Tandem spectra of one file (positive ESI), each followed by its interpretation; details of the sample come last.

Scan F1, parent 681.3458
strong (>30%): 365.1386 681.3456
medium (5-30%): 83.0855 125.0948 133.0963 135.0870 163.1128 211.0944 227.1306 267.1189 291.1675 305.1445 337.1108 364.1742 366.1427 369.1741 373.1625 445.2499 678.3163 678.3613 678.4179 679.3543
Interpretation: Level 4: C36H41FN10O3 | [M+H]+. Eluted at 271 s.
Peak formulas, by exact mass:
  m/z 681.3456 C36H42FN10O3+ (precursor)
  m/z 364.1742 C13H20N10O3+•
  m/z 305.1445 C20H18FN2+
  m/z 291.1675 C12H19N8O+
  m/z 83.0855 C6H11+

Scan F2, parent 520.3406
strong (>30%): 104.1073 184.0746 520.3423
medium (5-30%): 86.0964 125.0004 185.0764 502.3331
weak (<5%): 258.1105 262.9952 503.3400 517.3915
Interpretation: lysophosphatidylcholine; LPC 18:2; C26H50NO7P; [M+H]+. Double-bond position and branching are not determined. Eluted at 297 s.
Peak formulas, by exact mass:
  m/z 520.3423 C26H51NO7P+ (precursor)
  m/z 502.3331 C26H49NO6P+ loss of H2O
  m/z 184.0746 C5H15NO4P+
  m/z 125.0004 C2H6O4P+
  m/z 104.1073 C5H14NO+
  m/z 86.0964 C5H12N+

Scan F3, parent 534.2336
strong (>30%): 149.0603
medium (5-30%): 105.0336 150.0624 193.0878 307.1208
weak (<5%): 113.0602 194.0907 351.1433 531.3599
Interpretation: Likely formula C27H32O10 ([M+NH4]+, ion C27H36NO10+). Estimated probability 0.93. Eluted at 306 s.
Peak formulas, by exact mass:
  m/z 149.0603 C9H9O2+
  m/z 105.0336 C7H5O+
Candidates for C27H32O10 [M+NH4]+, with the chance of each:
  17% O=C(CCCC(=O)OCCOCCOC(=O)c1ccccc1)OCCOCCOC(=O)c1ccccc1 (in silico)
  3% CC(CC(=O)OCCOCCOC(=O)c1ccccc1)C(=O)OCCOCCOC(=O)c1ccccc1 (in silico)
  80% not listed

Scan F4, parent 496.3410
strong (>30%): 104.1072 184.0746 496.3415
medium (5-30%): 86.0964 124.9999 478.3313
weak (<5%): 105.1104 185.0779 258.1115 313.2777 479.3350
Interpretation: LPC 16:0, C24H50NO7P, [M+H]+; lysophosphatidylcholine by its class-specific fragments. Eluted at 307 s.
Peak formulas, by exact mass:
  m/z 496.3415 C24H51NO7P+ (precursor)
  m/z 478.3313 C24H49NO6P+ loss of H2O
  m/z 184.0746 C5H15NO4P+
  m/z 124.9999 C2H6O4P+
  m/z 104.1072 C5H14NO+
  m/z 86.0964 C5H12N+

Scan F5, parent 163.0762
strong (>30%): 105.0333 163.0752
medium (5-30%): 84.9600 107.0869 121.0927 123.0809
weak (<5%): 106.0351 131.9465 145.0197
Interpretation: Likely formula C10H10O2 ([M+H]+, ion C10H11O2+). Estimated probability 0.95. Eluted at 308 s.
Peak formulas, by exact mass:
  m/z 163.0752 C10H11O2+ (precursor)
  m/z 105.0333 C7H5O+ loss of C3H6O
Candidates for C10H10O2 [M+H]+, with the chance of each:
  17% Allyl benzoate, C=CCOC(=O)c1ccccc1
  8% 1-(7-methoxycyclohepta-1,3,4,6-tetraen-1-yl)ethanone, COC1=CC=C=CC=C1C(C)=O
  7% Benzoylacetone, CC(=O)CC(=O)c1ccccc1
  68% not listed

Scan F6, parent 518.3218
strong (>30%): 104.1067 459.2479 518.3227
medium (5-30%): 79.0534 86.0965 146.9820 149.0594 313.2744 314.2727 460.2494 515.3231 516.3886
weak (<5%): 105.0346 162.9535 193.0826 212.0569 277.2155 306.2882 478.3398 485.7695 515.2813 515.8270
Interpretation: [M+Na]+ of C24H50NO7P. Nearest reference: LPC 16:0; the fit is partial. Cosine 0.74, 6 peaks. Eluted at 309 s.
Peak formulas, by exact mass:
  m/z 518.3227 C24H50NNaO7P+ (precursor)
  m/z 459.2479 C21H41NaO7P+ loss of C3H9N
  m/z 313.2744 C19H37O3+
  m/z 146.9820 C2H5NaO4P+
  m/z 104.1067 C5H14NO+
  m/z 86.0965 C5H12N+

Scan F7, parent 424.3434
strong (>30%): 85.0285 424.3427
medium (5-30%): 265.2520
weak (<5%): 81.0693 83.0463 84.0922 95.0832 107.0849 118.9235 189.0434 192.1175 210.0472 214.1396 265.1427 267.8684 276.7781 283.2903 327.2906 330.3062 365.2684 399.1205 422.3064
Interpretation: Ion formula C25H46NO4+; adduct and structure open. Class: Fatty Acyls. Estimated probability 0.94. Eluted at 309 s.
Peak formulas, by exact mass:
  m/z 424.3427 C25H46NO4+ (precursor)
  m/z 365.2684 C22H37O4+ loss of C3H9N
  m/z 327.2906 C20H39O3+ loss of C5H7NO
  m/z 265.2520 C18H33O+
  m/z 107.0849 C8H11+
  m/z 85.0285 C4H5O2+
  m/z 81.0693 C6H9+

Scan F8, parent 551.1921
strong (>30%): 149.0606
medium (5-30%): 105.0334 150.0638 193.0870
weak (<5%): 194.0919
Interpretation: Ion formula C30H31O10+; adduct and structure open. Estimated probability 0.99. Eluted at 320 s.
Peak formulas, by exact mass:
  m/z 193.0870 C11H13O3+
  m/z 149.0606 C9H9O2+
  m/z 105.0334 C7H5O+

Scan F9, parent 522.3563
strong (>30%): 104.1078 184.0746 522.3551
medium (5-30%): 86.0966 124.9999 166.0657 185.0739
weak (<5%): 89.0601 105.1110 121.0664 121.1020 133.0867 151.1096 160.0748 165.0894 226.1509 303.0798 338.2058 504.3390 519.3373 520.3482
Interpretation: [M+H]+ of LPC 18:1, C26H52NO7P (rule-based lipid annotation). Eluted at 320 s.
Peak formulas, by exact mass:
  m/z 184.0746 C5H15NO4P+
  m/z 166.0657 C12H8N+
  m/z 124.9999 C2H6O4P+
  m/z 104.1078 C5H14NO+
  m/z 86.0966 C5H12N+

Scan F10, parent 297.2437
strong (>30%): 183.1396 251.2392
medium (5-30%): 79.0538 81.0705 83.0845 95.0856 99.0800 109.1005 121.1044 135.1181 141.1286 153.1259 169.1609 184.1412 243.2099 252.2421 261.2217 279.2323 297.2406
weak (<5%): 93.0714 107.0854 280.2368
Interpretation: Ion formula C18H33O3+; adduct and structure open. Estimated probability 0.99. Eluted at 345 s.
Peak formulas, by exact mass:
  m/z 297.2406 C18H33O3+ (precursor)
  m/z 279.2323 C18H31O2+ loss of H2O
  m/z 261.2217 C18H29O+ loss of 2 H2O
  m/z 251.2392 C17H31O+ loss of CH2O2
  m/z 243.2099 C18H27+ loss of 3 H2O
  m/z 183.1396 C11H19O2+
  m/z 141.1286 C9H17O+
  m/z 135.1181 C10H15+
  m/z 109.1005 C8H13+
  m/z 107.0854 C8H11+
  m/z 99.0800 C6H11O+
  m/z 95.0856 C7H11+
  m/z 81.0705 C6H9+
  m/z 79.0538 C6H7+

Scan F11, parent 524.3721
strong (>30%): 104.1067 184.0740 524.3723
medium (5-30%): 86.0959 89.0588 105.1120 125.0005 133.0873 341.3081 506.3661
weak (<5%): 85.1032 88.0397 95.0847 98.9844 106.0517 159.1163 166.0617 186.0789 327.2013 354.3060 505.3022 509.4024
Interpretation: Lipid: LPC 18:0 (C26H54NO7P, [M+H]+). The spectrum gives chain length, not branching or attachment site. Eluted at 350 s.
Peak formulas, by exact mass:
  m/z 524.3723 C26H55NO7P+ (precursor)
  m/z 184.0740 C5H15NO4P+
  m/z 125.0005 C2H6O4P+
  m/z 104.1067 C5H14NO+
  m/z 86.0959 C5H12N+

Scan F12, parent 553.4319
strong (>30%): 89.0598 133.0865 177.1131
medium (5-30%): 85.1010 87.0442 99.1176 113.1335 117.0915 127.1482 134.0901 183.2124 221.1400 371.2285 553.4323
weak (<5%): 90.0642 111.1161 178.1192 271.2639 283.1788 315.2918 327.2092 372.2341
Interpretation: Likely formula C29H60O9 ([M+H]+, ion C29H61O9+). Estimated probability 0.96. Eluted at 359 s.
Peak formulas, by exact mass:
  m/z 553.4323 C29H61O9+ (precursor)
  m/z 371.2285 C16H35O9+
  m/z 315.2918 C19H39O3+
  m/z 221.1400 C10H21O5+
  m/z 183.2124 C13H27+
  m/z 177.1131 C8H17O4+
  m/z 133.0865 C6H13O3+
  m/z 127.1482 C9H19+
  m/z 117.0915 C6H13O2+
  m/z 113.1335 C8H17+
  m/z 99.1176 C7H15+
  m/z 89.0598 C4H9O2+
  m/z 87.0442 C4H7O2+
  m/z 85.1010 C6H13+
Candidates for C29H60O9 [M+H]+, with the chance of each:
  36% CCCCCCCCCCCCCOCCOCCOCCOCCOCCOCCOCCOCCO
  5% CC(C)CCCCCCCCCCOCCOCCOCCOCCOCCOCCOCCOCCO
  59% not listed

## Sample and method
Source: Homo sapiens
Instrument: maXis
Study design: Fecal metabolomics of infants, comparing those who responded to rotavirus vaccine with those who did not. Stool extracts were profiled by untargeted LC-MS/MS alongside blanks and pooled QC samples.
Sample metadata: extract: 90% ethanol; treatment: antibiotic use: <6 months; material: stool; clinical group: rotavirus vaccine non-responder; cesarean delivery: No
Study: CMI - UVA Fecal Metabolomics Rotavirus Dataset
Tags: CMI, GNPS, Fecal, Metabolomics
